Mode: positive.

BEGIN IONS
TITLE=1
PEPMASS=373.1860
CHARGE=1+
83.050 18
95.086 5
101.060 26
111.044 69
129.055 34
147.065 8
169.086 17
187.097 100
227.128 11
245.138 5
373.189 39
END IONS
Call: The ion is C18H29O8+. RT = 530 s.
Peaks: 373.189 precursor; 245.138 C12H21O5+ loss of C6H8O3; 227.128 C12H19O4+ loss of C6H10O4; 187.097 C9H15O4+ loss of C9H14O4; 169.086 C9H13O3+; 147.065 C6H11O4+; 129.055 C6H9O3+; 111.044 C6H7O2+; 101.060 C5H9O2+; 95.086 C7H11+; 83.050 C5H7O+

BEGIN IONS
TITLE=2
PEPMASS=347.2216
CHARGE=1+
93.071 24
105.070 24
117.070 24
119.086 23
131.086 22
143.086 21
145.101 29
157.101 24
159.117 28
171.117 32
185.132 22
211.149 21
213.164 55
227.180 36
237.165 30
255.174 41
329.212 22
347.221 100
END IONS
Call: The ion is C21H31O4+. RT = 534 s.
Peaks: 347.221 precursor; 329.212 C21H29O3+ loss of H2O; 255.174 C18H23O+ loss of C3H8O3; 237.165 C18H21+ loss of C3H10O4; 227.180 C17H23+ loss of C4H8O4; 213.164 C16H21+ loss of C5H10O4; 211.149 C16H19+ loss of C5H12O4; 185.132 C14H17+ loss of C7H14O4; 171.117 C13H15+ loss of C8H16O4; 159.117 C12H15+ loss of C9H16O4; 157.101 C12H13+ loss of C9H18O4; 145.101 C11H13+; 143.086 C11H11+; 131.086 C10H11+; 119.086 C9H11+; 117.070 C9H9+; 105.070 C8H9+; 93.071 C7H9+

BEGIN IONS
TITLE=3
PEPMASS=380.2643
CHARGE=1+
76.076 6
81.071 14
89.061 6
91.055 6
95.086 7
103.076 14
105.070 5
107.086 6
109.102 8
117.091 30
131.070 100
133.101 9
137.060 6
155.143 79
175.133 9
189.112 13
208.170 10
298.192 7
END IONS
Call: The ion is C18H38NO7+. RT = 540 s.
Peaks: 208.170 C13H22NO+ loss of C5H16O6; 189.112 C9H17O4+ loss of C9H21NO3; 175.133 C9H19O3+; 155.143 C10H19O+; 137.060 C8H9O2+; 133.101 C10H13+; 131.070 C6H11O3+; 117.091 C6H13O2+; 109.102 C8H13+; 107.086 C8H11+; 105.070 C8H9+; 103.076 C5H11O2+; 95.086 C7H11+; 91.055 C7H7+; 89.061 C4H9O2+; 81.071 C6H9+

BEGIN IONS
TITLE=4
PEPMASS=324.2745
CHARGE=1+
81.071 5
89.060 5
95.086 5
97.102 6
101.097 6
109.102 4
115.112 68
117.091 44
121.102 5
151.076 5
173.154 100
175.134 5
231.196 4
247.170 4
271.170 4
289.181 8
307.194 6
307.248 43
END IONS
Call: C16H38NO5+; most likely C16H34O5 as [M+NH4]+. No structure assigned. Likely class: Organooxygen compounds. RT = 540 s.
Candidates for C16H34O5 [M+NH4]+, with the chance of each: CCCCOCC(C)OCC(C)OCC(C)OCC(C)O: 0.45; 3-[3-[3-(3-butoxypropoxy)propoxy]propoxy]propan-1-ol, CCCCOCCCOCCCOCCCOCCCO: 0.16; 2-[2-[2-(2-butoxypropoxy)propoxy]propoxy]propan-1-ol, CCCCOC(C)COC(C)COC(C)COC(C)CO: 0.04; none of these: 0.35
Peaks: 307.248 C16H35O5+ loss of NH3; 231.196 C13H27O3+ loss of C3H11NO2; 175.134 C9H19O3+ loss of C7H19NO2; 173.154 C10H21O2+ loss of C6H17NO3; 121.102 C9H13+; 117.091 C6H13O2+; 115.112 C7H15O+; 109.102 C8H13+; 101.097 C6H13O+; 97.102 C7H13+; 95.086 C7H11+; 89.060 C4H9O2+; 81.071 C6H9+

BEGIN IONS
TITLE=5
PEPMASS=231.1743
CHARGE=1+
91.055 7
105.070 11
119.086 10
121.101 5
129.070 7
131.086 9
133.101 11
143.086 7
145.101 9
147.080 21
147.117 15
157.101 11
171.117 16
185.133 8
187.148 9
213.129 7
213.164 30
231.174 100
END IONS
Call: The ion is C16H23O+. RT = 558 s.
Peaks: 231.174 precursor; 213.164 C16H21+ loss of H2O; 187.148 C14H19+ loss of C2H4O; 185.133 C14H17+ loss of C2H6O; 171.117 C13H15+ loss of C3H8O; 157.101 C12H13+ loss of C4H10O; 147.117 C11H15+ loss of C5H8O; 147.080 C10H11O+ loss of C6H12; 145.101 C11H13+ loss of C5H10O; 143.086 C11H11+ loss of C5H12O; 133.101 C10H13+ loss of C6H10O; 131.086 C10H11+ loss of C6H12O; 129.070 C10H9+ loss of C6H14O; 121.101 C9H13+ loss of C7H10O; 119.086 C9H11+ loss of C7H12O; 105.070 C8H9+ loss of C8H14O; 91.055 C7H7+ loss of C9H16O

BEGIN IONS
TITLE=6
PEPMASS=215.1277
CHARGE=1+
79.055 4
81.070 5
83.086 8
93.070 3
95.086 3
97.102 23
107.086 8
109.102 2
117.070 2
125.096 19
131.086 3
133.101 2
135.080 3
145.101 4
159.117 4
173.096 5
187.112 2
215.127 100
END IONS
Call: The ion is C11H19O4+. RT = 561 s.
Peaks: 215.127 precursor; 135.080 C9H11O+ loss of C2H8O3; 133.101 C10H13+ loss of CH6O4; 131.086 C10H11+ loss of CH8O4; 125.096 C8H13O+ loss of C3H6O3; 117.070 C9H9+ loss of C2H10O4; 109.102 C8H13+ loss of C3H6O4; 107.086 C8H11+ loss of C3H8O4; 97.102 C7H13+ loss of C4H6O4; 95.086 C7H11+ loss of C4H8O4; 93.070 C7H9+ loss of C4H10O4; 83.086 C6H11+ loss of C5H8O4; 81.070 C6H9+ loss of C5H10O4; 79.055 C6H7+ loss of C5H12O4

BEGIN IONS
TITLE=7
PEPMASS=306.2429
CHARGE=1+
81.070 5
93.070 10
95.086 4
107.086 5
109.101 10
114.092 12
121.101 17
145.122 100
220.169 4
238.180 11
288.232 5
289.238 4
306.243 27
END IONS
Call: The ion is C19H32NO2+. RT = 562 s.
Peaks: 306.243 precursor; 288.232 C19H30NO+ loss of H2O; 238.180 C14H24NO2+ loss of C5H8; 220.169 C14H22NO+ loss of C5H10O; 145.122 C8H17O2+ loss of C11H15N; 121.101 C9H13+ loss of C10H19NO2; 114.092 C6H12NO+ loss of C13H20O; 109.101 C8H13+ loss of C11H19NO2; 107.086 C8H11+ loss of C11H21NO2; 95.086 C7H11+; 93.070 C7H9+; 81.070 C6H9+

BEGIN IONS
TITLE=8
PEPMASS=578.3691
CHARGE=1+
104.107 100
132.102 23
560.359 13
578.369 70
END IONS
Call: Ion formula probably C32H52NO8+. RT = 567 s.
Peaks: 578.369 precursor; 560.359 C32H50NO7+ loss of H2O; 132.102 C6H14NO2+; 104.107 C5H14NO+

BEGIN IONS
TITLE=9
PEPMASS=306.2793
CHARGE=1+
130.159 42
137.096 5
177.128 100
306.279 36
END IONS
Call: C20H36NO+; most likely C20H35NO as [M+H]+. No structure assigned. Likely class: Benzene and substituted derivatives. RT = 570 s.
Candidates for C20H35NO [M+H]+, with the chance of each: 2-tert-butyl-6-[(dibutylamino)methyl]-4-methylphenol, CCCCN(CCCC)Cc1cc(C)cc(C(C)(C)C)c1O: 0.34; 2-tert-butyl-4-[(dibutylamino)methyl]-6-methylphenol, CCCCN(CCCC)Cc1cc(C)c(O)c(C(C)(C)C)c1: 0.04; none of these: 0.62
Peaks: 306.279 precursor; 177.128 C12H17O+ loss of C8H19N; 137.096 C9H13O+ loss of C11H23N; 130.159 C8H20N+ loss of C12H16O

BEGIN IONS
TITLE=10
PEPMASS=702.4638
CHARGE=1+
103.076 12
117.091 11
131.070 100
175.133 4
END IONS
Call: C33H68NO14+; most likely C33H64O14 as [M+NH4]+. No structure assigned. Likely class: Carboxylic acids and derivatives. RT = 571 s.
Peaks: 175.133 C9H19O3+; 131.070 C6H11O3+; 117.091 C6H13O2+; 103.076 C5H11O2+

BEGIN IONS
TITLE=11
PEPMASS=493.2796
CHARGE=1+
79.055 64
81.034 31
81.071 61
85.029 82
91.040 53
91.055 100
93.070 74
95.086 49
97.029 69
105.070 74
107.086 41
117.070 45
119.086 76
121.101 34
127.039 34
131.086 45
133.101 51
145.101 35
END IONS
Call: The ion is C27H41O8+. RT = 575 s.
Peaks: 145.101 C11H13+; 133.101 C10H13+; 131.086 C10H11+; 127.039 C6H7O3+; 121.101 C9H13+; 119.086 C9H11+; 117.070 C9H9+; 107.086 C8H11+; 105.070 C8H9+; 97.029 C5H5O2+; 95.086 C7H11+; 93.070 C7H9+; 91.055 C7H7+; 91.040 C3H7O3+; 85.029 C4H5O2+; 81.071 C6H9+; 81.034 C5H5O+; 79.055 C6H7+

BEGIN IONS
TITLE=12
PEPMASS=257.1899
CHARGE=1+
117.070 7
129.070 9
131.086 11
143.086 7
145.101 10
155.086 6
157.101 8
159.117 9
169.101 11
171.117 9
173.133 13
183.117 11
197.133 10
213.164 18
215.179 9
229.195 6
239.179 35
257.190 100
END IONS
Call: The ion is C18H25O+. RT = 580 s.
Peaks: 257.190 precursor; 239.179 C18H23+ loss of H2O; 229.195 C17H25+ loss of CO; 215.179 C16H23+ loss of C2H2O; 213.164 C16H21+ loss of C2H4O; 197.133 C15H17+ loss of C3H8O; 183.117 C14H15+ loss of C4H10O; 173.133 C13H17+ loss of C5H8O; 171.117 C13H15+ loss of C5H10O; 169.101 C13H13+ loss of C5H12O; 159.117 C12H15+ loss of C6H10O; 157.101 C12H13+ loss of C6H12O; 155.086 C12H11+ loss of C6H14O; 145.101 C11H13+ loss of C7H12O; 143.086 C11H11+ loss of C7H14O; 131.086 C10H11+ loss of C8H14O; 129.070 C10H9+ loss of C8H16O; 117.070 C9H9+ loss of C9H16O

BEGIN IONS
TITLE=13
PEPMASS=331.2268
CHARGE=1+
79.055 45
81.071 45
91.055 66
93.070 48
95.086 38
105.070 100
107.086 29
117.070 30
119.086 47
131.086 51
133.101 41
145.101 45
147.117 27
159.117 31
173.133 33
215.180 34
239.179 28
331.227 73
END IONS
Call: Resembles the [M+H]+ spectrum of *OCC1CO1 with * = one 20:4 acyl chain (m/z 361.2737); the precursor differs by -C2H6. So [M+H]+ of C21H30O3. The scaffold is a hypothesis. RT = 580 s.
Peaks: 331.227 precursor; 239.179 C18H23+ loss of C3H8O3; 173.133 C13H17+ loss of C8H14O3; 159.117 C12H15+ loss of C9H16O3; 147.117 C11H15+ loss of C10H16O3; 145.101 C11H13+ loss of C10H18O3; 133.101 C10H13+ loss of C11H18O3; 131.086 C10H11+; 119.086 C9H11+; 117.070 C9H9+; 107.086 C8H11+; 105.070 C8H9+; 95.086 C7H11+; 93.070 C7H9+; 91.055 C7H7+; 81.071 C6H9+; 79.055 C6H7+

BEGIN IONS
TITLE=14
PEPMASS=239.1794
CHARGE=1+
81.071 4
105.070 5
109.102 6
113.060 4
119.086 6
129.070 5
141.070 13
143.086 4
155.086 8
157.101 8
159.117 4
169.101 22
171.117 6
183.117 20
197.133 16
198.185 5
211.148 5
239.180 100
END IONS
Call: The ion is C18H23+. Co-elutes with scan 12, which gives this ion as a fragment: possibly formed in the source. RT = 581 s.
Peaks: 239.180 precursor; 211.148 C16H19+ loss of C2H4; 197.133 C15H17+ loss of C3H6; 183.117 C14H15+ loss of C4H8; 171.117 C13H15+ loss of C5H8; 169.101 C13H13+ loss of C5H10; 159.117 C12H15+ loss of C6H8; 157.101 C12H13+ loss of C6H10; 155.086 C12H11+ loss of C6H12; 143.086 C11H11+ loss of C7H12; 141.070 C11H9+ loss of C7H14; 129.070 C10H9+ loss of C8H14; 119.086 C9H11+ loss of C9H12; 109.102 C8H13+ loss of C10H10; 105.070 C8H9+ loss of C10H14; 81.071 C6H9+ loss of C12H14

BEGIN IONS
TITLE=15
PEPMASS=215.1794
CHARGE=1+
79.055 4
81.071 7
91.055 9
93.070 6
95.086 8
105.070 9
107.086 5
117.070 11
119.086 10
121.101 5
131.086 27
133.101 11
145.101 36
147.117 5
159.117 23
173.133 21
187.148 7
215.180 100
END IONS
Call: The ion is C16H23+. May be an in-source fragment of scan 13. RT = 581 s.
Peaks: 215.180 precursor; 187.148 C14H19+ loss of C2H4; 173.133 C13H17+ loss of C3H6; 159.117 C12H15+ loss of C4H8; 147.117 C11H15+ loss of C5H8; 145.101 C11H13+ loss of C5H10; 133.101 C10H13+ loss of C6H10; 131.086 C10H11+ loss of C6H12; 121.101 C9H13+ loss of C7H10; 119.086 C9H11+ loss of C7H12; 117.070 C9H9+ loss of C7H14; 107.086 C8H11+ loss of C8H12; 105.070 C8H9+ loss of C8H14; 95.086 C7H11+ loss of C9H12; 93.070 C7H9+ loss of C9H14; 91.055 C7H7+ loss of C9H16; 81.071 C6H9+ loss of C10H14; 79.055 C6H7+ loss of C10H16

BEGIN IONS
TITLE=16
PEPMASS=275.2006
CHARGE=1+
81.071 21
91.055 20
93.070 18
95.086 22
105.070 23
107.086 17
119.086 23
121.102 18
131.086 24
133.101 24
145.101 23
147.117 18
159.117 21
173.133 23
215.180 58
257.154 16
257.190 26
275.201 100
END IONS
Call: The ion is C18H27O2+. RT = 583 s.
Peaks: 275.201 precursor; 257.190 C18H25O+ loss of H2O; 215.180 C16H23+ loss of C2H4O2; 173.133 C13H17+ loss of C5H10O2; 159.117 C12H15+ loss of C6H12O2; 147.117 C11H15+ loss of C7H12O2; 145.101 C11H13+ loss of C7H14O2; 133.101 C10H13+ loss of C8H14O2; 131.086 C10H11+ loss of C8H16O2; 121.102 C9H13+ loss of C9H14O2; 119.086 C9H11+ loss of C9H16O2; 107.086 C8H11+ loss of C10H16O2; 105.070 C8H9+ loss of C10H18O2; 95.086 C7H11+ loss of C11H16O2; 93.070 C7H9+ loss of C11H18O2; 91.055 C7H7+ loss of C11H20O2; 81.071 C6H9+ loss of C12H18O2

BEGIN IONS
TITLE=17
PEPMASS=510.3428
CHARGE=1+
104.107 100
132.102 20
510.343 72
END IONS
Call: The ion is C28H48NO7+. Likely class: Fatty Acyls. RT = 588 s.
Peaks: 510.343 precursor; 132.102 C6H14NO2+; 104.107 C5H14NO+

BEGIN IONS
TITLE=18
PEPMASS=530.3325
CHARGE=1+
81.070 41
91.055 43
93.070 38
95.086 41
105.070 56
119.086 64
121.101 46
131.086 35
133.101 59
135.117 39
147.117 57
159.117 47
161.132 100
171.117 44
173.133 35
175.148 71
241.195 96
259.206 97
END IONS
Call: C27H48NO9+; most likely C27H44O9 as [M+NH4]+. No structure assigned. RT = 588 s.
Peaks: 259.206 C18H27O+; 241.195 C18H25+; 175.148 C13H19+; 173.133 C13H17+; 171.117 C13H15+; 161.132 C12H17+; 159.117 C12H15+; 147.117 C11H15+; 135.117 C10H15+; 133.101 C10H13+; 131.086 C10H11+; 121.101 C9H13+; 119.086 C9H11+; 105.070 C8H9+; 95.086 C7H11+; 93.070 C7H9+; 91.055 C7H7+; 81.070 C6H9+

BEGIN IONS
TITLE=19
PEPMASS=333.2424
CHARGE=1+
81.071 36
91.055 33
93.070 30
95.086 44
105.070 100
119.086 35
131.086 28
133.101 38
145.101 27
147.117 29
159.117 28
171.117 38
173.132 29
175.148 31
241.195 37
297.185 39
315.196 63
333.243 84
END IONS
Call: The ion is C21H33O3+. RT = 589 s.
Peaks: 333.243 precursor; 241.195 C18H25+ loss of C3H8O3; 175.148 C13H19+ loss of C8H14O3; 173.132 C13H17+ loss of C8H16O3; 171.117 C13H15+ loss of C8H18O3; 159.117 C12H15+ loss of C9H18O3; 147.117 C11H15+ loss of C10H18O3; 145.101 C11H13+ loss of C10H20O3; 133.101 C10H13+; 131.086 C10H11+; 119.086 C9H11+; 105.070 C8H9+; 95.086 C7H11+; 93.070 C7H9+; 91.055 C7H7+; 81.071 C6H9+

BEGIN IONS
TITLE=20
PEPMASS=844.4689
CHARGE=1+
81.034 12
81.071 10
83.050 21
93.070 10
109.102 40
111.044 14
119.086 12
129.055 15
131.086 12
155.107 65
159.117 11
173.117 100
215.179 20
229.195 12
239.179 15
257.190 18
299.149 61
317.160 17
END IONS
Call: C42H70NO16+; most likely C42H66O16 as [M+NH4]+. No structure assigned. RT = 593 s.
Peaks: 317.160 C15H25O7+; 299.149 C15H23O6+; 257.190 C18H25O+; 239.179 C18H23+; 229.195 C17H25+; 215.179 C16H23+; 173.117 C9H17O3+; 159.117 C12H15+; 155.107 C9H15O2+; 131.086 C10H11+; 129.055 C6H9O3+; 119.086 C9H11+; 111.044 C6H7O2+; 109.102 C8H13+; 93.070 C7H9+; 83.050 C5H7O+; 81.071 C6H9+; 81.034 C5H5O+

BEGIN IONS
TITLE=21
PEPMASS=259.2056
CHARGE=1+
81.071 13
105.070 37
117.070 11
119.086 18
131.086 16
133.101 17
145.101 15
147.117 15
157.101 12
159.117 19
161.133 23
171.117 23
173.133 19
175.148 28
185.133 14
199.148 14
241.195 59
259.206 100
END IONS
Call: The ion is C18H27O+. RT = 593 s.
Peaks: 259.206 precursor; 241.195 C18H25+ loss of H2O; 199.148 C15H19+ loss of C3H8O; 185.133 C14H17+ loss of C4H10O; 175.148 C13H19+ loss of C5H8O; 173.133 C13H17+ loss of C5H10O; 171.117 C13H15+ loss of C5H12O; 161.133 C12H17+ loss of C6H10O; 159.117 C12H15+ loss of C6H12O; 157.101 C12H13+ loss of C6H14O; 147.117 C11H15+ loss of C7H12O; 145.101 C11H13+ loss of C7H14O; 133.101 C10H13+ loss of C8H14O; 131.086 C10H11+ loss of C8H16O; 119.086 C9H11+ loss of C9H16O; 117.070 C9H9+ loss of C9H18O; 105.070 C8H9+ loss of C10H18O; 81.071 C6H9+ loss of C12H18O

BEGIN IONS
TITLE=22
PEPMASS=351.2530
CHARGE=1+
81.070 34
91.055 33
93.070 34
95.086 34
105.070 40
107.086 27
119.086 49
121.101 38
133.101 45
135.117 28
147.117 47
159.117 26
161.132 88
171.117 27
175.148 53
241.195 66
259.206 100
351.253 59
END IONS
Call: The ion is C21H35O4+. RT = 594 s.
Peaks: 351.253 precursor; 259.206 C18H27O+ loss of C3H8O3; 241.195 C18H25+ loss of C3H10O4; 175.148 C13H19+ loss of C8H16O4; 171.117 C13H15+ loss of C8H20O4; 161.132 C12H17+ loss of C9H18O4; 159.117 C12H15+ loss of C9H20O4; 147.117 C11H15+; 135.117 C10H15+; 133.101 C10H13+; 121.101 C9H13+; 119.086 C9H11+; 107.086 C8H11+; 105.070 C8H9+; 95.086 C7H11+; 93.070 C7H9+; 91.055 C7H7+; 81.070 C6H9+

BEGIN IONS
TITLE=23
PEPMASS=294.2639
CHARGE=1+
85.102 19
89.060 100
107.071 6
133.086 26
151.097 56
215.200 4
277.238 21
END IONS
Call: C15H36NO4+; most likely C15H32O4 as [M+NH4]+. No structure assigned. RT = 598 s.
Candidates for C15H32O4 [M+NH4]+, with the chance of each: 2-[2-(2-nonoxyethoxy)ethoxy]ethanol, CCCCCCCCCOCCOCCOCCO: 0.45; 2-[2-[2-(7-methyloctoxy)ethoxy]ethoxy]ethanol, CC(C)CCCCCCOCCOCCOCCO: 0.04; none of these: 0.51
Peaks: 277.238 C15H33O4+ loss of NH3; 215.200 C13H27O2+ loss of C2H9NO2; 151.097 C6H15O4+ loss of C9H21N; 107.071 C4H11O3+ loss of C11H25NO; 85.102 C6H13+

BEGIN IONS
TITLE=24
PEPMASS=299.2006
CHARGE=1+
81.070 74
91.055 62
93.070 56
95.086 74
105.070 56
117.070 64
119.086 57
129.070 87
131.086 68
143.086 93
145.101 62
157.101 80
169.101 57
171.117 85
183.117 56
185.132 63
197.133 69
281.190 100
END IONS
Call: The ion is C20H27O2+. RT = 601 s.
Peaks: 281.190 C20H25O+ loss of H2O; 197.133 C15H17+ loss of C5H10O2; 185.132 C14H17+ loss of C6H10O2; 183.117 C14H15+ loss of C6H12O2; 171.117 C13H15+ loss of C7H12O2; 169.101 C13H13+ loss of C7H14O2; 157.101 C12H13+ loss of C8H14O2; 145.101 C11H13+ loss of C9H14O2; 143.086 C11H11+ loss of C9H16O2; 131.086 C10H11+ loss of C10H16O2; 129.070 C10H9+ loss of C10H18O2; 119.086 C9H11+ loss of C11H16O2; 117.070 C9H9+ loss of C11H18O2; 105.070 C8H9+ loss of C12H18O2; 95.086 C7H11+; 93.070 C7H9+; 91.055 C7H7+; 81.070 C6H9+

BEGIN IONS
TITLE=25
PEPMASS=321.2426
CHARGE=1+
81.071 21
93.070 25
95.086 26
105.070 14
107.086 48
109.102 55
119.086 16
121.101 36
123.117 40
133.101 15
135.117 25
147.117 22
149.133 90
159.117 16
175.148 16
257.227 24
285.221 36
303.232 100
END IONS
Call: The ion is C20H33O3+. RT = 611 s.
Peaks: 303.232 C20H31O2+ loss of H2O; 285.221 C20H29O+ loss of 2 H2O; 257.227 C19H29+ loss of CH2O2 + H2O; 175.148 C13H19+ loss of C7H14O3; 159.117 C12H15+ loss of C8H18O3; 149.133 C11H17+ loss of C9H16O3; 147.117 C11H15+ loss of C9H18O3; 135.117 C10H15+ loss of C10H18O3; 133.101 C10H13+ loss of C10H20O3; 123.117 C9H15+ loss of C11H18O3; 121.101 C9H13+; 119.086 C9H11+; 109.102 C8H13+; 107.086 C8H11+; 105.070 C8H9+; 95.086 C7H11+; 93.070 C7H9+; 81.071 C6H9+

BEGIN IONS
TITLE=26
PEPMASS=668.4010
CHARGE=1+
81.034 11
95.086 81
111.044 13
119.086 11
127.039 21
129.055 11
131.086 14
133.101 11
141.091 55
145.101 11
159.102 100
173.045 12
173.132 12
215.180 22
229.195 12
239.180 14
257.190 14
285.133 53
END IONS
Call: C35H58NO11+; most likely C35H54O11 as [M+NH4]+. No structure assigned. RT = 614 s.
Peaks: 285.133 C14H21O6+; 257.190 C18H25O+; 239.180 C18H23+; 229.195 C17H25+; 215.180 C16H23+; 173.132 C13H17+; 173.045 C7H9O5+; 159.102 C8H15O3+; 145.101 C11H13+; 141.091 C8H13O2+; 133.101 C10H13+; 131.086 C10H11+; 129.055 C6H9O3+; 127.039 C6H7O3+; 119.086 C9H11+; 111.044 C6H7O2+; 95.086 C7H11+; 81.034 C5H5O+

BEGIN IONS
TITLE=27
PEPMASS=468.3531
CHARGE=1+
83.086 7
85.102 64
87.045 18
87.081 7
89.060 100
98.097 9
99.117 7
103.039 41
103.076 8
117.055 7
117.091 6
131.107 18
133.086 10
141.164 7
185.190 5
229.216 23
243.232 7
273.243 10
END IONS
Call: C23H50NO8+; most likely C23H46O8 as [M+NH4]+. No structure assigned. Likely class: Carboxylic acids and derivatives. RT = 626 s.
Candidates for C23H46O8 [M+NH4]+, with the chance of each: CCCCCCCCCCOCCOCCOCCOCCOCCOCC(=O)OC: 0.18; CCCCCCCCCCCOCCOCCOCCOCCOCCOCC(=O)O: 0.15; CCCCCCCCCCOCCOCCOCCOCCOCCOCCC(=O)O: 0.06; none of these: 0.61
Peaks: 273.243 C16H33O3+ loss of C7H17NO5; 243.232 C15H31O2+; 229.216 C14H29O2+; 185.190 C12H25O+; 141.164 C10H21+; 133.086 C6H13O3+; 131.107 C7H15O2+; 117.091 C6H13O2+; 117.055 C5H9O3+; 103.076 C5H11O2+; 103.039 C4H7O3+; 99.117 C7H15+; 89.060 C4H9O2+; 87.081 C5H11O+; 87.045 C4H7O2+; 85.102 C6H13+; 83.086 C6H11+

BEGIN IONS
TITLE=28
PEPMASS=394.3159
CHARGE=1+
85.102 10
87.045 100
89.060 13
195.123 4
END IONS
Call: C20H44NO6+; most likely C20H40O6 as [M+NH4]+. No structure assigned. RT = 646 s.
Candidates for C20H40O6 [M+NH4]+, with the chance of each: 2-[2-[2-(2-decoxyethoxy)ethoxy]ethoxy]ethyl acetate, CCCCCCCCCCOCCOCCOCCOCCOC(C)=O: 0.21; none of these: 0.79
Peaks: 195.123 C8H19O5+ loss of C12H25NO; 89.060 C4H9O2+; 87.045 C4H7O2+; 85.102 C6H13+

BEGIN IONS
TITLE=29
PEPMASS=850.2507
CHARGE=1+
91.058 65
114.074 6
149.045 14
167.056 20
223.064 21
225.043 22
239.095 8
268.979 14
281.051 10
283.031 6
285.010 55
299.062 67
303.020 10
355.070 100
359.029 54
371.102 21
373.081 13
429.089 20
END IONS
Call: No annotation. RT = 668 s

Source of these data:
Source given for the study: environmental samples
Acquired on: Q Exactive
Preparation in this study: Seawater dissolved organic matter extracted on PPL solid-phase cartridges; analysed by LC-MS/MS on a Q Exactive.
Setting: coastal survey (SMART)
Material: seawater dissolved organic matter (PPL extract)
Extract: PPL solid phase extraction
Dataset: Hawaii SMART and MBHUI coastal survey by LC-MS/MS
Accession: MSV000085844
